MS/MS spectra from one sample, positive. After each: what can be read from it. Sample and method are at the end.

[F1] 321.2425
MAJOR (>10%) | 95.0855 [C7H11+], 109.1013 [C8H13+], 203.1795 [C15H23+], 204.1828, 205.1953 [C15H25+], 261.2212 [C18H29O+ (loss of C2H4O2)], 262.2247, 303.2319 [C20H31O2+ (loss of H2O)]
MINOR (<10%) | 81.0700 [C6H9+], 89.0234 [C3H5O3+], 123.1169 [C9H15+], 135.1167 [C10H15+], 149.1326 [C11H17+], 206.1986
ID: Ion formula C20H33O3+; adduct and structure open. Estimated probability 0.99. It comes off at 6.6 min.

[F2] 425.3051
MAJOR (>10%) | 57.0703 [C4H9+], 67.0544 [C5H7+], 69.0700 [C5H9+], 81.0700 [C6H9+], 83.0856 [C6H11+], 93.0700 [C7H9+], 95.0856 [C7H11+], 107.0853 [C8H11+], 109.1015 [C8H13+], 112.0758, 114.0550, 125.1326 [C9H17+], 135.0440 [C8H7O2+], 135.1169 [C10H15+], 146.0810, 173.0962 [C12H13O+], 191.1069 [C12H15O2+], 265.1584 [C19H21O+], 281.1537 [C19H21O2+], 283.1686 [C19H23O2+], 407.2941 [C28H39O2+ (loss of H2O)], 408.2993
ID: Ion formula C28H41O3+; adduct and structure open. Estimated probability 1.00. It comes off at 6.7 min.

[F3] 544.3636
MAJOR (>10%) | 69.0700 [C5H9+], 74.0236 [C2H4NO2+], 81.0700 [C6H9+], 83.0856 [C6H11+], 88.0394 [C3H6NO2+], 93.0699 [C7H9+], 95.0856 [C7H11+], 107.0856 [C8H11+], 109.1014 [C8H13+], 116.0342 [C4H6NO3+], 121.1011 [C9H13+], 134.0448 [C4H8NO4+], 149.1325 [C11H17+], 155.0854 [C12H11+], 157.1012 [C12H13+], 161.0964 [C11H13O+], 173.0962 [C12H13O+], 175.1118 [C12H15O+], 187.1117 [C13H15O+], 191.1067 [C12H15O2+], 215.1434 [C15H19O+], 377.3185
ID: Ion formula C32H50NO6+; adduct and structure open. Estimated probability 0.91. It comes off at 6.7 min.

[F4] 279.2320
MAJOR (>10%) | 57.0703 [C4H9+], 67.0544 [C5H7+], 69.0701 [C5H9+], 71.0856 [C5H11+], 81.0700 [C6H9+], 83.0856 [C6H11+], 93.0700 [C7H9+], 95.0856 [C7H11+], 97.1012 [C7H13+], 99.0805 [C6H11O+], 107.0857 [C8H11+], 109.1013 [C8H13+], 121.1013 [C9H13+], 123.1169 [C9H15+], 135.1169 [C10H15+], 137.1326 [C10H17+], 147.1166 [C11H15+], 149.1326 [C11H17+], 153.1275 [C10H17O+], 183.1381 [C11H19O2+ (loss of C7H12)], 261.2210 [C18H29O+ (loss of H2O)], 279.2316 [precursor]
ID: Ion formula C18H31O2+; adduct and structure open. Class: Fatty Acyls. Estimated probability 1.00. It comes off at 6.7 min.

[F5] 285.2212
MAJOR (>10%) | 109.1013 [C8H13+], 157.1012 [C12H13+], 175.1121 [C12H15O+], 175.1482 [C13H19+], 267.2107 [C20H27+ (loss of H2O)], 285.2212 [precursor]
MINOR (<10%) | 95.0856 [C7H11+], 107.0855 [C8H11+], 109.0649 [C7H9O+], 111.0806 [C7H11O+], 119.0856 [C9H11+], 121.1013 [C9H13+], 123.1170 [C9H15+], 133.1011 [C10H13+], 159.1167 [C12H15+], 161.1326 [C12H17+], 173.1324 [C13H17+], 211.1481 [C16H19+ (loss of C4H10O)], 215.1431 [C15H19O+ (loss of C5H10)], 229.1590 [C16H21O+ (loss of C4H8)], 257.2268 [C19H29+ (loss of CO)], 268.2137
ID: Ion formula C20H29O+; adduct and structure open. Estimated probability 1.00. It comes off at 6.7 min.

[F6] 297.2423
MAJOR (>10%) | 67.0544 [C5H7+], 69.0701 [C5H9+], 71.0855 [C5H11+], 81.0699 [C6H9+], 83.0856 [C6H11+], 93.0697 [C7H9+], 95.0855 [C7H11+], 97.1012 [C7H13+], 107.0855 [C8H11+], 109.1012 [C8H13+], 121.1011 [C9H13+], 123.1168 [C9H15+], 125.0960 [C8H13O+], 135.1169 [C10H15+], 149.1324 [C11H17+], 153.1274 [C10H17O+], 169.1587 [C11H21O+], 183.1380 [C11H19O2+], 233.2267 [C17H29+ (loss of CH2O2 + H2O)], 251.2367 [C17H31O+ (loss of CH2O2)], 261.2206 [C18H29O+ (loss of 2 H2O)], 279.2322 [C18H31O2+ (loss of H2O)]
ID: Ion formula C18H33O3+; adduct and structure open. Class: Fatty Acyls. Estimated probability 1.00. It comes off at 6.8 min.

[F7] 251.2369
MAJOR (>10%) | 57.0338 [C3H5O+], 57.0703 [C4H9+], 67.0545 [C5H7+], 69.0701 [C5H9+], 71.0857 [C5H11+], 81.0700 [C6H9+], 83.0856 [C6H11+], 95.0856 [C7H11+], 97.1013 [C7H13+], 109.1012 [C8H13+], 121.1013 [C9H13+], 123.1170 [C9H15+], 135.1169 [C10H15+], 137.0540, 141.1272 [C9H17O+], 146.0594, 153.1275 [C10H17O+ (loss of C7H14)], 169.1588 [C11H21O+ (loss of C6H10)], 177.1037, 186.1089, 195.1143, 251.2368 [precursor]
ID: Ion formula C17H31O+; adduct and structure open. Estimated probability 0.99. May be an in-source fragment of F6. It comes off at 6.8 min.

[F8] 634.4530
MAJOR (>10%) | 57.0703 [C4H9+], 71.0857 [C5H11+], 85.1013 [C6H13+], 87.0441 [C4H7O2+], 89.0598 [C4H9O2+], 121.0648 [C8H9O+], 133.0860 [C6H13O3+], 165.0909 [C10H13O2+], 247.2056 [C17H27O+], 291.2317 [C19H31O2+]
MINOR (<10%) | 131.0706 [C6H11O3+], 132.1021, 147.0805 [C10H11O+], 149.0960 [C10H13O+], 177.1123 [C8H17O4+]
ID: Ion formula C33H64NO10+; adduct and structure open. Estimated probability 1.00. It comes off at 6.9 min.

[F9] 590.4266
MAJOR (>10%) | 57.0703 [C4H9+], 71.0857 [C5H11+], 85.1012 [C6H13+], 87.0442 [C4H7O2+], 89.0597, 121.0649 [C8H9O+], 133.0860, 165.0910 [C10H13O2+], 177.1121, 247.2054 [C17H27O+], 291.2316 [C19H31O2+]
MINOR (<10%) | 147.0806 [C10H11O+], 149.0959 [C10H13O+], 209.1170 [C12H17O3+], 292.2347
ID: C31H60NO9+; most likely C31H56O9 as [M+NH4]+. No structure assigned. Class: Phenol ethers. Estimated probability 0.98. It comes off at 6.9 min.
Candidates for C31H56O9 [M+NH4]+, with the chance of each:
- CCCCCCCCCc1ccc(OCCOCCOCCOCCOCCOCCOCCOCCO)cc1 (0.42)
- CCCCCCC(C)(C)c1ccc(OCCOCCOCCOCCOCCOCCOCCOCCO)cc1 (0.07)
- CCC(C)CCC(CC)c1ccc(OCCOCCOCCOCCOCCOCCOCCOCCO)cc1 (0.03)
- other (0.48)

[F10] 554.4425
MAJOR (>10%) | 123.1169 [C9H15+], 283.2632 [C18H35O2+], 340.3210 [C21H42NO2+], 341.3243
MINOR (<10%) | 81.0700 [C6H9+], 102.0914 [C5H12NO+], 115.0391 [C5H7O3+], 277.0973, 366.3365 [C23H44NO2+], 554.4437 [precursor]
ID: Ion formula C32H60NO6+; adduct and structure open. Class: Fatty Acyls. Estimated probability 0.96. It comes off at 7.0 min.

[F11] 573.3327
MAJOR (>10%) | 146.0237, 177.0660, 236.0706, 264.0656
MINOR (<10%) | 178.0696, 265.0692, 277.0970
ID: Unknown. It comes off at 7.0 min.

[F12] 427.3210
MAJOR (>10%) | 57.0703 [C4H9+], 69.0701 [C5H9+], 81.0700 [C6H9+], 83.0856 [C6H11+], 95.0856 [C7H11+], 107.0857 [C8H11+], 109.1012 [C8H13+], 119.0856 [C9H11+], 121.1013 [C9H13+], 123.1169 [C9H15+], 135.1169 [C10H15+], 147.1169 [C11H15+], 161.0960 [C11H13O+], 161.1327 [C12H17+], 173.0962 [C12H13O+], 191.1065 [C12H15O2+], 239.1430 [C17H19O+], 267.1745 [C19H23O+], 365.2841 [C26H37O+ (loss of C2H6O2)], 391.2992 [C28H39O+ (loss of 2 H2O)], 409.3110 [C28H41O2+ (loss of H2O)], 425.3043
ID: C28H43O3+; most likely C28H42O3 as [M+H]+. No structure assigned. Estimated probability 0.78. It comes off at 7.0 min.
Candidates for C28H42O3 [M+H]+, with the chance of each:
- 5,8-Epidioxyergosta-6,9(11),22-trien-3-ol, CC(C)C(C)C=CC(C)C1CCC2C34C=CC5(CC(O)CCC5(C)C3=CCC12C)OO4 (0.07)
- CC(C)C(C)C=CC(C)C1CCC2C3C(=O)C4OC45CC(O)CCC5(C)C3=CCC12C (0.06)
- other (0.87)

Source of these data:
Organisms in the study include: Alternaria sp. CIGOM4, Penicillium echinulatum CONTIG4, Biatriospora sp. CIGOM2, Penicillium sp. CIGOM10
MS platform: Q Exactive Plus
Material: rice culture organic extract
Study: CIGOM SELECTED 15 g 20210726 MASSIVE
